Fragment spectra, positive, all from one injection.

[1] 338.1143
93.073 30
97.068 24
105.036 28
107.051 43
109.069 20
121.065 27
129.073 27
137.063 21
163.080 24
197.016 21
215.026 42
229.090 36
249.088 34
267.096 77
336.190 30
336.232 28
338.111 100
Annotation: Level 4: C16H17F2N3OS | [M+H]+. Observed at 291 s.
Peak assignments: m/z 121.065 C8H9O+; m/z 129.073 C7H13S+; m/z 197.016 C8H6FN2OS+; m/z 215.026 C11H7N2OS+; m/z 338.111 C16H18F2N3OS+ precursor

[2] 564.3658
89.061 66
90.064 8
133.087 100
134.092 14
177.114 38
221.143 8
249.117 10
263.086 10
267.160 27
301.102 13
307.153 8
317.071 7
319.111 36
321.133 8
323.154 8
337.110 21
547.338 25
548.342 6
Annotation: Composition C24H54NO13+; not identified further. Likely class: Organooxygen compounds. Observed at 200 s.
Peak assignments: m/z 89.061 C4H9O2+; m/z 133.087 C6H13O3+; m/z 177.114 C8H17O4+; m/z 267.160 C15H23O4+; m/z 307.153 C17H23O5+; m/z 547.338 C24H51O13+

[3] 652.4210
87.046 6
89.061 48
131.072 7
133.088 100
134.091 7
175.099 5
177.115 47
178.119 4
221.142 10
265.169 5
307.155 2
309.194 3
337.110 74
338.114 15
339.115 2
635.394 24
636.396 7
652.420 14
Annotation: Composition C28H62NO15+; not identified further. Likely class: Organooxygen compounds. Observed at 208 s.
Peak assignments: m/z 87.046 C4H7O2+; m/z 89.061 C4H9O2+; m/z 131.072 C6H11O3+; m/z 133.088 C6H13O3+; m/z 652.420 C28H62NO15+ precursor

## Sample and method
Source: Homo sapiens
Mass spectrometer: maXis
Preparation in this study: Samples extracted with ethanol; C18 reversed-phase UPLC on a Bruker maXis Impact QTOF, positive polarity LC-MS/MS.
Clinical group: healthy late preterm infant
Method: C18 RP-UPLC maXis Impact positive mode
Material: oral cavity swab
